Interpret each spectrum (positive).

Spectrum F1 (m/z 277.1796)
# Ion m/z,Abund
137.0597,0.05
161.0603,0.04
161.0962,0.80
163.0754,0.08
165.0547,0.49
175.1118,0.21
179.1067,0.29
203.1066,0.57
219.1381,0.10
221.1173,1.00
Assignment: Ion formula C17H25O3+; adduct and structure open. (p = 1.00). RT = 10.4 min.
Peak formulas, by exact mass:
  m/z 137.0597 C8H9O2+ (loss of C9H16O)
  m/z 161.0962 C11H13O+ (loss of C6H12O2)
  m/z 163.0754 C10H11O2+ (loss of C7H14O)
  m/z 165.0547 C9H9O3+ (loss of C8H16)
  m/z 175.1118 C12H15O+ (loss of C5H10O2)
  m/z 179.1067 C11H15O2+ (loss of C6H10O)
  m/z 203.1066 C13H15O2+ (loss of C4H10O)
  m/z 219.1381 C14H19O2+ (loss of C3H6O)
  m/z 221.1173 C13H17O3+ (loss of C4H8)

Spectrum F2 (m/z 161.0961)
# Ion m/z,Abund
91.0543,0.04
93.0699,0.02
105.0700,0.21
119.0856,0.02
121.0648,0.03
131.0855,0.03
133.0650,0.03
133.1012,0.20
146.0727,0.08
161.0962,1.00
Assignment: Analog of 4-Phenyl-3-buten-2-one (CC(=O)C=Cc1ccccc1); mass difference +14.0157, +CH2. Likely C11H12O, observed as [M+H]+. Likely change: one more CH2 (methylated form or homolog). The formula is firmer than the structure. May be an in-source fragment of F1. RT = 10.4 min.
Peak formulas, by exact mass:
  m/z 91.0543 C7H7+ (loss of C4H6O)
  m/z 93.0699 C7H9+ (loss of C4H4O)
  m/z 105.0700 C8H9+ (loss of C3H4O)
  m/z 119.0856 C9H11+ (loss of C2H2O)
  m/z 121.0648 C8H9O+ (loss of C3H4)
  m/z 131.0855 C10H11+ (loss of CH2O)
  m/z 133.1012 C10H13+ (loss of CO)
  m/z 146.0727 C10H10O+•
  m/z 161.0962 C11H13O+ (precursor)

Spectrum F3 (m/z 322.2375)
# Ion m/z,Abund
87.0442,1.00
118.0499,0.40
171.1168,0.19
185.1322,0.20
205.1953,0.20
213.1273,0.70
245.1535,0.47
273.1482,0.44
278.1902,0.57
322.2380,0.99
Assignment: Ion formula C19H32NO3+; adduct and structure open. (p = 0.91). RT = 10.4 min.
Peak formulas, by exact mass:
  m/z 87.0442 C4H7O2+
  m/z 171.1168 C13H15+ (loss of C6H17NO3)
  m/z 205.1953 C15H25+ (loss of C4H7NO3)
  m/z 245.1535 C16H21O2+ (loss of C3H11NO)
  m/z 322.2380 C19H32NO3+ (precursor)

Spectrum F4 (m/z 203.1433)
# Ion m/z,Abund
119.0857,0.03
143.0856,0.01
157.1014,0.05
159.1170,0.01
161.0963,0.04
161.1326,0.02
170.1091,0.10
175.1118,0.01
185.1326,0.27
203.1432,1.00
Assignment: Ion formula C14H19O+; adduct and structure open. (p = 1.00). RT = 10.4 min.
Peak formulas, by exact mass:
  m/z 119.0857 C9H11+ (loss of C5H8O)
  m/z 157.1014 C12H13+ (loss of C2H6O)
  m/z 159.1170 C12H15+ (loss of C2H4O)
  m/z 161.0963 C11H13O+ (loss of C3H6)
  m/z 161.1326 C12H17+ (loss of C2H2O)
  m/z 170.1091 C13H14+•
  m/z 175.1118 C12H15O+ (loss of C2H4)
  m/z 185.1326 C14H17+ (loss of H2O)
  m/z 203.1432 C14H19O+ (precursor)

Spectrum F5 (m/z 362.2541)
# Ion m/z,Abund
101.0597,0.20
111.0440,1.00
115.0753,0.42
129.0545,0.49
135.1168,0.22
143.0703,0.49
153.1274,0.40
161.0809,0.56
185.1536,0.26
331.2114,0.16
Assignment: Ion formula C18H36NO6+; adduct and structure open. Class: Fatty Acyls. (p = 1.00). RT = 10.4 min.
Peak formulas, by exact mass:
  m/z 101.0597 C5H9O2+
  m/z 111.0440 C6H7O2+
  m/z 115.0753 C6H11O2+
  m/z 129.0545 C6H9O3+
  m/z 135.1168 C10H15+
  m/z 143.0703 C7H11O3+
  m/z 153.1274 C10H17O+
  m/z 161.0809 C7H13O4+
  m/z 185.1536 C11H21O2+ (loss of C7H15NO4)
  m/z 331.2114 C17H31O6+ (loss of CH5N)

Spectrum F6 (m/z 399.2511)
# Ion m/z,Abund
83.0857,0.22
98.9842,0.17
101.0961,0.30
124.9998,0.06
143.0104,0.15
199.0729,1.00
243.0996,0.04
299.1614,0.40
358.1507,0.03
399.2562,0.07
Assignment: Putatively Tri(butoxyethyl)phosphate (C18H39O7P, [M+H]+): CCCCOCCOP(=O)(OCCOCCCC)OCCOCCCC. (Organic acids and derivatives / Organic phosphoric acids and derivatives). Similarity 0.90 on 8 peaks. RT = 10.4 min.
Peak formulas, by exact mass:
  m/z 83.0857 C6H11+
  m/z 98.9842 H4O4P+
  m/z 101.0961 C6H13O+
  m/z 124.9998 C2H6O4P+
  m/z 143.0104 C2H8O5P+
  m/z 199.0729 C6H16O5P+
  m/z 243.0996 C8H20O6P+ (loss of C10H20O)
  m/z 299.1614 C12H28O6P+ (loss of C6H12O)

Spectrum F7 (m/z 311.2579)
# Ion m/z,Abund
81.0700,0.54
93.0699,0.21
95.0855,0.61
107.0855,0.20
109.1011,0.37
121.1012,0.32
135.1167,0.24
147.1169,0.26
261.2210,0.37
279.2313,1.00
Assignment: Ion formula C19H35O3+; adduct and structure open. (p = 1.00). RT = 10.4 min.
Peak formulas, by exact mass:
  m/z 81.0700 C6H9+
  m/z 93.0699 C7H9+
  m/z 95.0855 C7H11+
  m/z 107.0855 C8H11+
  m/z 109.1011 C8H13+
  m/z 121.1012 C9H13+ (loss of C10H22O3)
  m/z 135.1167 C10H15+ (loss of C9H20O3)
  m/z 147.1169 C11H15+ (loss of C8H20O3)
  m/z 261.2210 C18H29O+ (loss of CH6O2)
  m/z 279.2313 C18H31O2+ (loss of CH4O)

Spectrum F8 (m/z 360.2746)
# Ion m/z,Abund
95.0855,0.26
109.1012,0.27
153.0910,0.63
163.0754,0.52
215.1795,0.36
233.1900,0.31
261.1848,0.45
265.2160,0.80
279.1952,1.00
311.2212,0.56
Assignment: Ion C19H38NO5+, likely [M+NH4]+ of C19H34O5; structure open. (p = 0.99). RT = 10.5 min.
Peak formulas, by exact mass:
  m/z 95.0855 C7H11+
  m/z 109.1012 C8H13+
  m/z 153.0910 C9H13O2+
  m/z 163.0754 C10H11O2+ (loss of C9H27NO3)
  m/z 215.1795 C16H23+ (loss of C3H15NO5)
  m/z 233.1900 C16H25O+ (loss of C3H13NO4)
  m/z 261.1848 C17H25O2+ (loss of C2H13NO3)
  m/z 265.2160 C17H29O2+ (loss of C2H9NO3)
  m/z 279.1952 C17H27O3+ (loss of C2H11NO2)
  m/z 311.2212 C18H31O4+ (loss of CH7NO)

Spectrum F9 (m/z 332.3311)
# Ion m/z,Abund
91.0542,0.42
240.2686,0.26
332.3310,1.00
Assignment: [M]+ of C23H42N: Benzyl-dimethyl-tetradecylammonium, CCCCCCCCCCCCCC[N+](C)(C)Cc1ccccc1, or an isomer much like it. Class: Benzene and substituted derivatives. (p = 0.96). RT = 10.5 min.
Peak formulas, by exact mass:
  m/z 91.0542 C7H7+
  m/z 240.2686 C16H34N+ (loss of C7H8)
  m/z 332.3310 C23H42N+ (precursor)
Candidates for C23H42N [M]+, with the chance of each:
  Benzyl-dimethyl-tetradecylammonium, CCCCCCCCCCCCCC[N+](C)(C)Cc1ccccc1 96%
  not listed 4%

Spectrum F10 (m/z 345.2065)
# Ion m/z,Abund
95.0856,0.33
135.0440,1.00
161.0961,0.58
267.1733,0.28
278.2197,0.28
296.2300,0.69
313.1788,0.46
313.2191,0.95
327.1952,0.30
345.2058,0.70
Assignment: Ion formula C21H29O4+; adduct and structure open. (p = 1.00). RT = 10.5 min.
Peak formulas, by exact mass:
  m/z 95.0856 C7H11+
  m/z 135.0440 C8H7O2+
  m/z 161.0961 C11H13O+ (loss of C10H16O3)
  m/z 267.1733 C19H23O+ (loss of C2H6O3)
  m/z 313.1788 C20H25O3+ (loss of CH4O)
  m/z 327.1952 C21H27O3+ (loss of H2O)
  m/z 345.2058 C21H29O4+ (precursor)

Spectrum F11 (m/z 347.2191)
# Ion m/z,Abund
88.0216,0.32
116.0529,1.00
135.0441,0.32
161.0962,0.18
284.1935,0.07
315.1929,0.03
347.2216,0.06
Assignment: Unknown. RT = 10.5 min

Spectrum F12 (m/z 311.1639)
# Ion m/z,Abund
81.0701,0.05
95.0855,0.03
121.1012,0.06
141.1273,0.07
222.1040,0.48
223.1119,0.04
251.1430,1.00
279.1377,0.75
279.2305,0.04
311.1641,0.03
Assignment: Ion formula C20H23O3+; adduct and structure open. (p = 0.99). RT = 10.6 min.
Peak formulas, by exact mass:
  m/z 81.0701 C6H9+
  m/z 121.1012 C9H13+ (loss of C11H10O3)
  m/z 141.1273 C9H17O+ (loss of C11H6O2)
  m/z 222.1040 C16H14O+•
  m/z 251.1430 C18H19O+ (loss of C2H4O2)
  m/z 279.1377 C19H19O2+ (loss of CH4O)
  m/z 311.1641 C20H23O3+ (precursor)

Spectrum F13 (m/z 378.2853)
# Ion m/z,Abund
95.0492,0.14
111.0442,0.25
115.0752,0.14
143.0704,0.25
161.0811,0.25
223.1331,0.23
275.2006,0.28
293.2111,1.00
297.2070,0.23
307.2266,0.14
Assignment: Ion C19H40NO6+, likely [M+NH4]+ of C19H36O6; structure open. Class: Fatty Acyls. (p = 0.99). RT = 10.6 min.
Peak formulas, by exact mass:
  m/z 95.0492 C6H7O+
  m/z 111.0442 C6H7O2+
  m/z 115.0752 C6H11O2+
  m/z 143.0704 C7H11O3+
  m/z 161.0811 C7H13O4+
  m/z 275.2006 C18H27O2+ (loss of CH13NO4)
  m/z 293.2111 C18H29O3+ (loss of CH11NO3)
  m/z 297.2070 C17H29O4+ (loss of C2H11NO2)
  m/z 307.2266 C19H31O3+ (loss of H9NO3)

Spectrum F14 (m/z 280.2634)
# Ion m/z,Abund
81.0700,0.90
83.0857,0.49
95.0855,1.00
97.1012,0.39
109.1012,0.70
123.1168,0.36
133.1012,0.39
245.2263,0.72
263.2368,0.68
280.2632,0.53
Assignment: Ion formula C18H34NO+; adduct and structure open. Class: Fatty Acyls. (p = 0.99). RT = 10.6 min.
Peak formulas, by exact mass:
  m/z 81.0700 C6H9+ (loss of C12H25NO)
  m/z 83.0857 C6H11+ (loss of C12H23NO)
  m/z 95.0855 C7H11+ (loss of C11H23NO)
  m/z 97.1012 C7H13+ (loss of C11H21NO)
  m/z 109.1012 C8H13+ (loss of C10H21NO)
  m/z 123.1168 C9H15+ (loss of C9H19NO)
  m/z 133.1012 C10H13+ (loss of C8H21NO)
  m/z 245.2263 C18H29+ (loss of H2O + NH3)
  m/z 263.2368 C18H31O+ (loss of NH3)
  m/z 280.2632 C18H34NO+ (precursor)

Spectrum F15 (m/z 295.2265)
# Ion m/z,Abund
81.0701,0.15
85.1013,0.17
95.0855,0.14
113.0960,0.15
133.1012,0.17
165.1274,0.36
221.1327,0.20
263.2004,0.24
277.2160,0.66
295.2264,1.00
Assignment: Ion formula C18H31O3+; adduct and structure open. (p = 1.00). RT = 10.6 min.
Peak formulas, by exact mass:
  m/z 81.0701 C6H9+
  m/z 85.1013 C6H13+
  m/z 95.0855 C7H11+
  m/z 113.0960 C7H13O+ (loss of C11H18O2)
  m/z 133.1012 C10H13+ (loss of C8H18O3)
  m/z 165.1274 C11H17O+ (loss of C7H14O2)
  m/z 263.2004 C17H27O2+ (loss of CH4O)
  m/z 277.2160 C18H29O2+ (loss of H2O)
  m/z 295.2264 C18H31O3+ (precursor)

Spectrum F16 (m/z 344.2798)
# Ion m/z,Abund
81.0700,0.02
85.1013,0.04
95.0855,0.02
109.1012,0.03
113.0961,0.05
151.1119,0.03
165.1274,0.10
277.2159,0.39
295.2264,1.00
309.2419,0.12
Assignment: Ion formula C19H38NO4+; adduct and structure open. Class: Fatty Acyls. (p = 1.00). RT = 10.6 min.
Peak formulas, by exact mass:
  m/z 85.1013 C6H13+
  m/z 113.0961 C7H13O+
  m/z 165.1274 C11H17O+ (loss of C8H21NO3)
  m/z 277.2159 C18H29O2+ (loss of CH9NO2)
  m/z 295.2264 C18H31O3+ (loss of CH7NO)
  m/z 309.2419 C19H33O3+ (loss of H2O + NH3)

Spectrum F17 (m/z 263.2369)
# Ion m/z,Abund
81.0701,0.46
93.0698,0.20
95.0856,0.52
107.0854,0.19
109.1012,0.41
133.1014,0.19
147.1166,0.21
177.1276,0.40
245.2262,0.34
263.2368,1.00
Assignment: Ion formula C18H31O+; adduct and structure open. (p = 1.00). RT = 10.6 min.
Peak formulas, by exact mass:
  m/z 81.0701 C6H9+ (loss of C12H22O)
  m/z 93.0698 C7H9+ (loss of C11H22O)
  m/z 95.0856 C7H11+ (loss of C11H20O)
  m/z 107.0854 C8H11+ (loss of C10H20O)
  m/z 109.1012 C8H13+ (loss of C10H18O)
  m/z 133.1014 C10H13+ (loss of C8H18O)
  m/z 147.1166 C11H15+ (loss of C7H16O)
  m/z 177.1276 C12H17O+ (loss of C6H14)
  m/z 245.2262 C18H29+ (loss of H2O)
  m/z 263.2368 C18H31O+ (precursor)

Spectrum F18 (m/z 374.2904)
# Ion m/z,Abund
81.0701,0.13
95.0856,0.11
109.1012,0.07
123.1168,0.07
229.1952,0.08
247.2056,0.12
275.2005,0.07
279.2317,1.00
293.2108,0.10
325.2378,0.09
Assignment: Ion C20H40NO5+, likely [M+NH4]+ of C20H36O5; structure open. (p = 0.97). RT = 10.7 min.
Peak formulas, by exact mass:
  m/z 81.0701 C6H9+
  m/z 95.0856 C7H11+
  m/z 109.1012 C8H13+
  m/z 123.1168 C9H15+
  m/z 229.1952 C17H25+ (loss of C3H15NO5)
  m/z 247.2056 C17H27O+ (loss of C3H13NO4)
  m/z 275.2005 C18H27O2+ (loss of C2H13NO3)
  m/z 279.2317 C18H31O2+ (loss of C2H9NO3)
  m/z 293.2108 C18H29O3+ (loss of C2H11NO2)
  m/z 325.2378 C19H33O4+ (loss of CH7NO)

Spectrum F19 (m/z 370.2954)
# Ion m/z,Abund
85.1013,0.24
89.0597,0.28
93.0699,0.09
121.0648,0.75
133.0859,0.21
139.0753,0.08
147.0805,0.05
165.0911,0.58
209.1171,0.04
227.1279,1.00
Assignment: Ion C21H40NO4+, likely [M+NH4]+ of C21H36O4; structure open. Class: Phenol ethers. (p = 0.99). RT = 10.7 min.
Peak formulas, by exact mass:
  m/z 85.1013 C6H13+
  m/z 93.0699 C7H9+
  m/z 121.0648 C8H9O+
  m/z 139.0753 C8H11O2+
  m/z 147.0805 C10H11O+
  m/z 165.0911 C10H13O2+
  m/z 227.1279 C12H19O4+ (loss of C9H21N)
Candidates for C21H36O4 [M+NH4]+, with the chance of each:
  CCCCCCC(C)(C)c1ccc(OCCOCCOCCO)cc1 29%
  not listed 71%

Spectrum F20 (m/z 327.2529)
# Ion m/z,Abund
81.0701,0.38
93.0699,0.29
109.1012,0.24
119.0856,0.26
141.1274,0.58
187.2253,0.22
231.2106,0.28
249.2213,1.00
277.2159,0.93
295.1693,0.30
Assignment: Ion C19H35O4+, likely [M+H]+ of C19H34O4; structure open. (p = 0.99). RT = 10.7 min.
Peak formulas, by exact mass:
  m/z 81.0701 C6H9+
  m/z 93.0699 C7H9+
  m/z 109.1012 C8H13+
  m/z 119.0856 C9H11+
  m/z 141.1274 C9H17O+ (loss of C10H18O3)
  m/z 231.2106 C17H27+ (loss of C2H8O4)
  m/z 249.2213 C17H29O+ (loss of C2H6O3)
  m/z 277.2159 C18H29O2+ (loss of CH6O2)

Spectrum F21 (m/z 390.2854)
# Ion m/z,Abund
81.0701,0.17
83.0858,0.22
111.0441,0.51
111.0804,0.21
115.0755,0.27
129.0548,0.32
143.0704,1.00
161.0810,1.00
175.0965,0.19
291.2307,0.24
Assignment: Ion C20H40NO6+, likely [M+NH4]+ of C20H36O6; structure open. (p = 0.95). RT = 10.8 min.
Peak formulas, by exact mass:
  m/z 81.0701 C6H9+
  m/z 83.0858 C6H11+
  m/z 111.0441 C6H7O2+
  m/z 111.0804 C7H11O+
  m/z 115.0755 C6H11O2+
  m/z 129.0548 C6H9O3+
  m/z 143.0704 C7H11O3+
  m/z 161.0810 C7H13O4+
  m/z 175.0965 C8H15O4+
  m/z 291.2307 C19H31O2+ (loss of CH9NO4)

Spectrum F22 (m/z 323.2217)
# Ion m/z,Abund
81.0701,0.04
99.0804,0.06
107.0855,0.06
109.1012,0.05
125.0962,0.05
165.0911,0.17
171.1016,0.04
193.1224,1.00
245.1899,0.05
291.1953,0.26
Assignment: Ion formula C19H31O4+; adduct and structure open. (p = 1.00). RT = 10.8 min.
Peak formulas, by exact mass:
  m/z 81.0701 C6H9+
  m/z 99.0804 C6H11O+
  m/z 107.0855 C8H11+
  m/z 109.1012 C8H13+
  m/z 125.0962 C8H13O+ (loss of C11H18O3)
  m/z 165.0911 C10H13O2+ (loss of C9H18O2)
  m/z 171.1016 C9H15O3+ (loss of C10H16O)
  m/z 193.1224 C12H17O2+ (loss of C7H14O2)
  m/z 245.1899 C17H25O+ (loss of C2H6O3)
  m/z 291.1953 C18H27O3+ (loss of CH4O)

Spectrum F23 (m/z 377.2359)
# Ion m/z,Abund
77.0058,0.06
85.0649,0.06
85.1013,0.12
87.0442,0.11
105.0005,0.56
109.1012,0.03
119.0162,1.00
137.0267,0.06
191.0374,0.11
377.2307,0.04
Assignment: Ion C19H37O5S+, likely [M+H]+ of C19H36O5S; structure open. Class: Carboxylic acids and derivatives. (p = 0.90). RT = 10.8 min.
Peak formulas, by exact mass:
  m/z 77.0058 C2H5OS+
  m/z 85.0649 C5H9O+
  m/z 85.1013 C6H13+
  m/z 87.0442 C4H7O2+
  m/z 105.0005 C3H5O2S+
  m/z 119.0162 C4H7O2S+
  m/z 137.0267 C4H9O3S+
  m/z 191.0374 C7H11O4S+ (loss of C12H26O)

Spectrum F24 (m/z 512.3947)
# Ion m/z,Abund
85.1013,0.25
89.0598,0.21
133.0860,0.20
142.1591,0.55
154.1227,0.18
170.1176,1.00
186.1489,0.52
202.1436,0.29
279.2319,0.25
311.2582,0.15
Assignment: Ion formula C29H54NO6+; adduct and structure open. (p = 0.97). RT = 10.8 min.
Peak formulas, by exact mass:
  m/z 85.1013 C6H13+
  m/z 142.1591 C9H20N+
  m/z 154.1227 C9H16NO+
  m/z 170.1176 C9H16NO2+
  m/z 186.1489 C10H20NO2+
  m/z 202.1436 C10H20NO3+
  m/z 279.2319 C18H31O2+
  m/z 311.2582 C19H35O3+

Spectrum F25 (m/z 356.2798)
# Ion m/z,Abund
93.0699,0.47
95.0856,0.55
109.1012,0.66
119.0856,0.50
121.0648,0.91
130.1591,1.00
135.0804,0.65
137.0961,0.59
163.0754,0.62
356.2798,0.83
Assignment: Ion formula C20H38NO4+; adduct and structure open. (p = 0.97). RT = 10.8 min.
Peak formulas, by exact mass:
  m/z 93.0699 C7H9+
  m/z 95.0856 C7H11+
  m/z 109.1012 C8H13+
  m/z 119.0856 C9H11+
  m/z 121.0648 C8H9O+
  m/z 130.1591 C8H20N+
  m/z 135.0804 C9H11O+
  m/z 137.0961 C9H13O+
  m/z 163.0754 C10H11O2+ (loss of C10H27NO2)
  m/z 356.2798 C20H38NO4+ (precursor)

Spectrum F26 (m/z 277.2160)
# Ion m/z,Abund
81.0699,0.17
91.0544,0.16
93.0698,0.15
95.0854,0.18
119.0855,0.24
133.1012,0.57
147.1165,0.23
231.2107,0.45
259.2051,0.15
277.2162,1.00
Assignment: Ion formula C18H29O2+; adduct and structure open. (p = 1.00). RT = 10.9 min.
Peak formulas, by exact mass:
  m/z 81.0699 C6H9+ (loss of C12H20O2)
  m/z 91.0544 C7H7+ (loss of C11H22O2)
  m/z 93.0698 C7H9+ (loss of C11H20O2)
  m/z 95.0854 C7H11+ (loss of C11H18O2)
  m/z 119.0855 C9H11+ (loss of C9H18O2)
  m/z 133.1012 C10H13+ (loss of C8H16O2)
  m/z 147.1165 C11H15+ (loss of C7H14O2)
  m/z 231.2107 C17H27+ (loss of CH2O2)
  m/z 259.2051 C18H27O+ (loss of H2O)
  m/z 277.2162 C18H29O2+ (precursor)

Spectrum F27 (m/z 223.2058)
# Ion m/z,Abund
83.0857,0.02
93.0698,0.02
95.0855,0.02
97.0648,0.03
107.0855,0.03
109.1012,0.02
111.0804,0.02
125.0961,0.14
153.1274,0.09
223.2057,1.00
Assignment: Ion C15H27O+, likely [M+H]+ of C15H26O; structure open. (p = 0.99). RT = 10.9 min.
Peak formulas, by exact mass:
  m/z 83.0857 C6H11+ (loss of C9H16O)
  m/z 93.0698 C7H9+ (loss of C8H18O)
  m/z 95.0855 C7H11+ (loss of C8H16O)
  m/z 97.0648 C6H9O+ (loss of C9H18)
  m/z 107.0855 C8H11+ (loss of C7H16O)
  m/z 109.1012 C8H13+ (loss of C7H14O)
  m/z 111.0804 C7H11O+ (loss of C8H16)
  m/z 125.0961 C8H13O+ (loss of C7H14)
  m/z 153.1274 C10H17O+ (loss of C5H10)
  m/z 223.2057 C15H27O+ (precursor)
Candidates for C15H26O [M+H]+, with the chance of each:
  3-heptyl-5,5-dimethylcyclohex-2-en-1-one, CCCCCCCC1=CC(=O)CC(C)(C)C1 43%
  not listed 57%

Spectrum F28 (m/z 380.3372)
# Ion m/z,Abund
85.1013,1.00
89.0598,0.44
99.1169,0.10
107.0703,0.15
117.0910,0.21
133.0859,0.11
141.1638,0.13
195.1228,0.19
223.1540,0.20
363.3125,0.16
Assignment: Ion C20H46NO5+, likely [M+NH4]+ of C20H42O5; structure open. Class: Organooxygen compounds. (p = 0.98). RT = 10.9 min.
Peak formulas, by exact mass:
  m/z 85.1013 C6H13+
  m/z 99.1169 C7H15+
  m/z 107.0703 C4H11O3+
  m/z 117.0910 C6H13O2+
  m/z 141.1638 C10H21+
  m/z 195.1228 C8H19O5+ (loss of C12H27N)
  m/z 223.1540 C10H23O5+ (loss of C10H23N)

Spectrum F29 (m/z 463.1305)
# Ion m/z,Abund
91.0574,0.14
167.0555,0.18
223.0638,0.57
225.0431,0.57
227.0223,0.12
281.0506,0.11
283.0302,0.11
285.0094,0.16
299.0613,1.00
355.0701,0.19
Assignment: [M+H-2H2O]+ of C23H25F3N2O5S; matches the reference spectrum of CC1CN(c2ccc(OC(F)(F)F)cc2)CC(C)N1S(=O)(=O)c1cccc2c1CC(C(=O)O)C2. A positional isomer or stereoisomer could give the same spectrum. RT = 10.9 min.
Peak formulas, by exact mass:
  m/z 91.0574 C4H11S+

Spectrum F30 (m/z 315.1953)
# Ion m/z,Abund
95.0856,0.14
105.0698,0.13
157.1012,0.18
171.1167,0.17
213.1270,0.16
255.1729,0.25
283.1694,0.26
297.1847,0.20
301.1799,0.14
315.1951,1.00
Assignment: Ion formula C20H27O3+; adduct and structure open. (p = 1.00). RT = 10.9 min.
Peak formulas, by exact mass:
  m/z 95.0856 C7H11+
  m/z 105.0698 C8H9+
  m/z 157.1012 C12H13+ (loss of C8H14O3)
  m/z 171.1167 C13H15+ (loss of C7H12O3)
  m/z 213.1270 C15H17O+ (loss of C5H10O2)
  m/z 283.1694 C19H23O2+ (loss of CH4O)
  m/z 297.1847 C20H25O2+ (loss of H2O)
  m/z 301.1799 C19H25O3+ (loss of CH2)
  m/z 315.1951 C20H27O3+ (precursor)

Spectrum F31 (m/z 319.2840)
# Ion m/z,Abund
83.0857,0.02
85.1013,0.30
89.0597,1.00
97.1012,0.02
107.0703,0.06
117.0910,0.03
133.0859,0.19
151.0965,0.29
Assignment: Level 3: C18H38O4 | [M+H]+ | Triethylene Glycol Monododecyl Ether or isomer | CCCCCCCCCCCCOCCOCCOCCO Branching and double-bond position are not determined by this spectrum. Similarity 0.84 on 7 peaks. RT = 10.9 min.
Peak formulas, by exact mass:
  m/z 85.1013 C6H13+
  m/z 97.1012 C7H13+
  m/z 107.0703 C4H11O3+
  m/z 151.0965 C6H15O4+ (loss of C12H24)

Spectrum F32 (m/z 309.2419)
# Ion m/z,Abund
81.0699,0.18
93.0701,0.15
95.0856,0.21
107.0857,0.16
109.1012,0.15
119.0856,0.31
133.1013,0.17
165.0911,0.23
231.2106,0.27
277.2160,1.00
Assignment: Ion formula C19H33O3+; adduct and structure open. (p = 1.00). RT = 10.9 min.
Peak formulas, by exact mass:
  m/z 81.0699 C6H9+
  m/z 93.0701 C7H9+
  m/z 95.0856 C7H11+
  m/z 107.0857 C8H11+
  m/z 109.1012 C8H13+
  m/z 119.0856 C9H11+ (loss of C10H22O3)
  m/z 133.1013 C10H13+ (loss of C9H20O3)
  m/z 165.0911 C10H13O2+ (loss of C9H20O)
  m/z 231.2106 C17H27+ (loss of C2H6O3)
  m/z 277.2160 C18H29O2+ (loss of CH4O)

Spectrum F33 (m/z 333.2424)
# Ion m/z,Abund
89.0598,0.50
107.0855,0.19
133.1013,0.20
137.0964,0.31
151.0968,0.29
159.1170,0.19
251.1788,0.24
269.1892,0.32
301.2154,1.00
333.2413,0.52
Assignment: Ion formula C21H33O3+; adduct and structure open. (p = 1.00). RT = 11.0 min.
Peak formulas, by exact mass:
  m/z 107.0855 C8H11+
  m/z 133.1013 C10H13+
  m/z 137.0964 C9H13O+ (loss of C12H20O2)
  m/z 159.1170 C12H15+ (loss of C9H18O3)
  m/z 251.1788 C19H23+ (loss of C2H10O3)
  m/z 269.1892 C19H25O+ (loss of C2H8O2)
  m/z 301.2154 C20H29O2+ (loss of CH4O)
  m/z 333.2413 C21H33O3+ (precursor)

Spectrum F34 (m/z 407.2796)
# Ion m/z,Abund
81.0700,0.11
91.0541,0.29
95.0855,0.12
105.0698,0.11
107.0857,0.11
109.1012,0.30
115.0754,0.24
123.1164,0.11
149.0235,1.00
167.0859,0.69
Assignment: Ion formula C24H39O5+; adduct and structure open. (p = 1.00). RT = 11.0 min.
Peak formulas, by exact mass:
  m/z 81.0700 C6H9+
  m/z 91.0541 C7H7+
  m/z 95.0855 C7H11+
  m/z 105.0698 C8H9+
  m/z 107.0857 C8H11+
  m/z 109.1012 C8H13+
  m/z 115.0754 C6H11O2+
  m/z 123.1164 C9H15+
  m/z 149.0235 C8H5O3+
  m/z 167.0859 C13H11+

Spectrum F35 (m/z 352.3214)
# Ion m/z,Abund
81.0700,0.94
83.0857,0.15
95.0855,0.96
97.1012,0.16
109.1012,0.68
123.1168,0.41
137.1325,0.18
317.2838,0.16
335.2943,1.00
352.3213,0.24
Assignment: Ion formula C22H42NO2+; adduct and structure open. (p = 1.00). RT = 11.0 min.
Peak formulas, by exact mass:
  m/z 81.0700 C6H9+
  m/z 83.0857 C6H11+
  m/z 95.0855 C7H11+
  m/z 97.1012 C7H13+
  m/z 109.1012 C8H13+
  m/z 123.1168 C9H15+
  m/z 137.1325 C10H17+
  m/z 317.2838 C22H37O+ (loss of H2O + NH3)
  m/z 335.2943 C22H39O2+ (loss of NH3)
  m/z 352.3213 C22H42NO2+ (precursor)

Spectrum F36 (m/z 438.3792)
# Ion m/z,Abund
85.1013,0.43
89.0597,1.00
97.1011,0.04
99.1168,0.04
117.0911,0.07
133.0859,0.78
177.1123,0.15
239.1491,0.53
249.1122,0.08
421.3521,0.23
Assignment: Ion C23H52NO6+, likely [M+NH4]+ of C23H48O6; structure open. Class: Organooxygen compounds. (p = 0.98). RT = 11.0 min.
Peak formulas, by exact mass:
  m/z 85.1013 C6H13+
  m/z 97.1011 C7H13+
  m/z 117.0911 C6H13O2+
  m/z 239.1491 C10H23O6+ (loss of C13H29N)
  m/z 421.3521 C23H49O6+ (loss of NH3)
Candidates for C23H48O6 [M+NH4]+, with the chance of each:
  2-[2-[2-[2-(2-tridecoxyethoxy)ethoxy]ethoxy]ethoxy]ethanol, CCCCCCCCCCCCCOCCOCCOCCOCCOCCO 30%
  not listed 70%

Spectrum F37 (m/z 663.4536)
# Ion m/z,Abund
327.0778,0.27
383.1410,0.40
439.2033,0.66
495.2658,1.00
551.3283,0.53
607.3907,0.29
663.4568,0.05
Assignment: C42H63O4P, seen as [M+H]+. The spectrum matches Tris(2,4-di-tert-butylphenyl)phosphate, CC(C)(C)c1ccc(OP(=O)(Oc2ccc(C(C)(C)C)cc2C(C)(C)C)Oc2ccc(C(C)(C)C)cc2C(C)(C)C)c(C(C)(C)C)c1 (MSI level 2). Class: Organic acids and derivatives > Organic phosphoric acids and derivatives. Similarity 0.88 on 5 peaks. RT = 11.0 min.
Peak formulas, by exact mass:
  m/z 383.1410 C22H24O4P+
  m/z 439.2033 C26H32O4P+
  m/z 495.2658 C30H40O4P+ (loss of C12H24)
  m/z 551.3283 C34H48O4P+ (loss of C8H16)
  m/z 607.3907 C38H56O4P+ (loss of C4H8)
  m/z 663.4568 C42H64O4P+ (precursor)

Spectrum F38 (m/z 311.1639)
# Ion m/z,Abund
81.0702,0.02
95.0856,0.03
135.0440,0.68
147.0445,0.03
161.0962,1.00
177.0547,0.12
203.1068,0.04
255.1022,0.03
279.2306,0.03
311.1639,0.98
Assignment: Level 2: Avobenzone | C20H22O3 | [M+H]+ | c1cc(C(=O)CC(=O)c2ccc(C(C)(C)C)cc2)ccc1OC A positional isomer or stereoisomer could give the same spectrum. Compound class: Phenylpropanoids and polyketides / Linear 1,3-diarylpropanoids. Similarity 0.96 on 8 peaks. RT = 11.0 min.
Peak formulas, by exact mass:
  m/z 95.0856 C7H11+
  m/z 135.0440 C8H7O2+ methylenedioxybenzyl or methoxybenzoyl
  m/z 147.0445 C9H7O2+ (loss of C11H16O)
  m/z 161.0962 C11H13O+ (loss of C9H10O2)
  m/z 177.0547 C10H9O3+ (loss of C10H14)
  m/z 203.1068 C13H15O2+ (loss of C7H8O)
  m/z 255.1022 C16H15O3+ (loss of C4H8)
  m/z 311.1639 C20H23O3+ (precursor)

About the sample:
Source given for the study: environmental samples
MS platform: Q Exactive
Method: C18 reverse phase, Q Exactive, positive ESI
Extract: solid phase extraction (PPL), methanol
Material: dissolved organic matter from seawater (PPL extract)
Data set: Lab ETNP 2017 and 2018
Keywords: DOM, marine metabolomes
Repository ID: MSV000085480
